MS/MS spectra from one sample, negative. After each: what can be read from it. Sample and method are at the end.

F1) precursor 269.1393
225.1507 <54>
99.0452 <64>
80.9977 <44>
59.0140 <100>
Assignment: Ion formula C14H21O5-; adduct and structure open. It comes off at 45 s. Collision energy 30.
Peak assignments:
- m/z 99.0452 C5H7O2-
- m/z 80.9977 C4HO2-
- m/z 59.0140 C2H3O2-

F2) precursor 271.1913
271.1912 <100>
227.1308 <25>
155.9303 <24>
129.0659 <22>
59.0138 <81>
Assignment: Ion formula C15H27O4-; adduct and structure open. It comes off at 45 s. Collision energy 30.
Peak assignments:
- m/z 271.1912 C15H27O4- precursor
- m/z 59.0138 C2H3O2-

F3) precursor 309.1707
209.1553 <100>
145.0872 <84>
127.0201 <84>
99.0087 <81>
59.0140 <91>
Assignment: Ion formula C17H25O5-; adduct and structure open. It comes off at 46 s. Collision energy 30.
Peak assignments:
- m/z 209.1553 C13H21O2-
- m/z 145.0872 C7H13O3-
- m/z 99.0087 C4H3O3-
- m/z 59.0140 C2H3O2-

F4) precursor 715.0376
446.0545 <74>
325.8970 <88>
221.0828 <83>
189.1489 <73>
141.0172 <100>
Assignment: Unassigned. It comes off at 47 s. Collision energy 30.

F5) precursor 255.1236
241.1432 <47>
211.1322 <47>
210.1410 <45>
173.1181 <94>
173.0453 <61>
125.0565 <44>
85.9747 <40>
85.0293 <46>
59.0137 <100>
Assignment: Ion formula C13H19O5-; adduct and structure open. It comes off at 47 s. Collision energy 30.
Peak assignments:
- m/z 173.1181 C9H17O3- (C4H2O2 lost)
- m/z 173.0453 C7H9O5- (C6H10 lost)
- m/z 85.0293 C4H5O2-
- m/z 59.0137 C2H3O2-

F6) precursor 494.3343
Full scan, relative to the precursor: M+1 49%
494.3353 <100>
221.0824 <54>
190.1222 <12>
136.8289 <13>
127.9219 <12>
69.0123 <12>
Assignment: Unassigned. It comes off at 47 s. Collision energy 30.

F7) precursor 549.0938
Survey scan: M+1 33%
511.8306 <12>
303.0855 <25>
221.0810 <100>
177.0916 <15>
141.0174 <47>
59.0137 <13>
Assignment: No confident match or formula. It comes off at 47 s. Collision energy 30.

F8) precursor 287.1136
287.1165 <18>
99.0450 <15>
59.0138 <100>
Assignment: Ion formula C13H19O7-; adduct and structure open. It comes off at 49 s. Collision energy 30.
Peak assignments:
- m/z 287.1165 C13H19O7- precursor
- m/z 99.0450 C5H7O2-
- m/z 59.0138 C2H3O2-

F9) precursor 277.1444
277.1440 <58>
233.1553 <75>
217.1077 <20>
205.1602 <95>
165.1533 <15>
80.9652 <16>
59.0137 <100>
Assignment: Ion C16H21O4-, likely [M-H]- of C16H22O4; structure open. It comes off at 49 s. Collision energy 30.
Peak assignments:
- m/z 277.1440 C16H21O4- precursor
- m/z 233.1553 C15H21O2- (CO2 lost)
- m/z 205.1602 C14H21O- (C2O3 lost)
- m/z 59.0137 C2H3O2-
Structure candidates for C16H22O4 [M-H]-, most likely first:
- CC1(C)CCCC2(C)C3C(=CCC12)C(=O)OC3OC=O, p=0.11
- Octyl hydrogen phthalate, CCCCCCCCOC(=O)c1ccccc1C(=O)O, p=0.03
- CC1=C(C(=O)C(=O)O)C(C)(C=O)CC2CC(C)(C)CC12, p=0.03
- none of these, p=0.83

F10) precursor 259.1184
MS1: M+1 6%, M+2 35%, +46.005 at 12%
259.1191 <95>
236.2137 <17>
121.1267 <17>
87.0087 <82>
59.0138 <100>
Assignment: Ion formula C12H19O6-; adduct and structure open. It comes off at 49 s. Collision energy 30.
Peak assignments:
- m/z 259.1191 C12H19O6- precursor
- m/z 87.0087 C3H3O3-
- m/z 59.0138 C2H3O2-

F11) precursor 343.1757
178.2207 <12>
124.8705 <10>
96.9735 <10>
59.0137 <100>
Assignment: Ion formula C17H27O7-; adduct and structure open. It comes off at 50 s. Collision energy 30.
Peak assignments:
- m/z 59.0137 C2H3O2-

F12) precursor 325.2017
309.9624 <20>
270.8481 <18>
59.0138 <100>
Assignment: Ion formula C18H29O5-; adduct and structure open. It comes off at 50 s. Collision energy 30.
Peak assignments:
- m/z 59.0138 C2H3O2-

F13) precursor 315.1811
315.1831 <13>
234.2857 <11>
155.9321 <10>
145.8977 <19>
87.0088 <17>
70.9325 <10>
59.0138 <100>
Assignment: Ion formula C16H27O6-; adduct and structure open. It comes off at 50 s. Collision energy 30.
Peak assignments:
- m/z 315.1831 C16H27O6- precursor
- m/z 87.0088 C3H3O3-
- m/z 59.0138 C2H3O2-

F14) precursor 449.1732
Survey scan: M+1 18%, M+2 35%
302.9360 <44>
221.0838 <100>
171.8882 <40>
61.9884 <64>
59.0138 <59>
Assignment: No annotation. It comes off at 51 s. Collision energy 30.

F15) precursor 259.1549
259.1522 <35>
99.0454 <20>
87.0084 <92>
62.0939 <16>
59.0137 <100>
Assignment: Ion formula C13H23O5-; adduct and structure open. It comes off at 51 s. Collision energy 30.
Peak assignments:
- m/z 259.1522 C13H23O5- precursor
- m/z 99.0454 C5H7O2-
- m/z 87.0084 C3H3O3-
- m/z 59.0137 C2H3O2-

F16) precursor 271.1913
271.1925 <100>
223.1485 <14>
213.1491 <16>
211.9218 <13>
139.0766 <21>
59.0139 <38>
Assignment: Ion formula C15H27O4-; adduct and structure open. It comes off at 52 s. Collision energy 30.
Peak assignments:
- m/z 271.1925 C15H27O4- precursor
- m/z 213.1491 C12H21O3- (C3H6O lost)
- m/z 139.0766 C8H11O2-
- m/z 59.0139 C2H3O2-

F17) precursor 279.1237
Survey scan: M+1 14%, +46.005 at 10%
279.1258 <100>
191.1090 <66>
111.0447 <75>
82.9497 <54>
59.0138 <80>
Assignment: Ion formula C15H19O5-; adduct and structure open. It comes off at 52 s. Collision energy 30.
Peak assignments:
- m/z 279.1258 C15H19O5- precursor
- m/z 111.0447 C6H7O2-
- m/z 59.0138 C2H3O2-

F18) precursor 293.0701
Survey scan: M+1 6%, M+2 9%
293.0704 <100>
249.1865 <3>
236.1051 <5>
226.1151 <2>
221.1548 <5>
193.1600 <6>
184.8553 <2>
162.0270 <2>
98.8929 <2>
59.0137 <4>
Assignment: Unknown. It comes off at 52 s. Collision energy 30.

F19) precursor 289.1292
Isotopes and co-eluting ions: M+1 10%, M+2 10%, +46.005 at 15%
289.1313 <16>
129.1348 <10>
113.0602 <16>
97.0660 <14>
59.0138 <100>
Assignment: Ion formula C13H21O7-; adduct and structure open. It comes off at 53 s. Collision energy 30.
Peak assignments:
- m/z 289.1313 C13H21O7- precursor
- m/z 113.0602 C6H9O2-
- m/z 97.0660 C6H9O-
- m/z 59.0138 C2H3O2-

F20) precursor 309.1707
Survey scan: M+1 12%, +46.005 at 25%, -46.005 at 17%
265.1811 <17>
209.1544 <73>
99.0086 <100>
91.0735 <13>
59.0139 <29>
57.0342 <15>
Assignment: Best ion formula, uncertain: C17H25O5-. It comes off at 53 s. Collision energy 30.
Peak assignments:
- m/z 265.1811 C16H25O3- (CO2 lost)
- m/z 209.1544 C13H21O2-
- m/z 99.0086 C4H3O3-
- m/z 59.0139 C2H3O2-
- m/z 57.0342 C3H5O-

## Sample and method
Organism or sample type: Caenorhabditis elegans
Instrument: Thermo Orbitrap ID-X Tribrid
Study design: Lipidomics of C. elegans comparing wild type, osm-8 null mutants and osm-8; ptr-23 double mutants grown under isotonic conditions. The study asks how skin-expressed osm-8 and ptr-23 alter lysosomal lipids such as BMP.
Run details: method: negative mode lipidomics, C18; genotype: osm-8(dr170) mutant; time: day 1 adult; material: whole worms (day 1 adults); medium: NGM plates with OP50, 51 mM NaCl
Project: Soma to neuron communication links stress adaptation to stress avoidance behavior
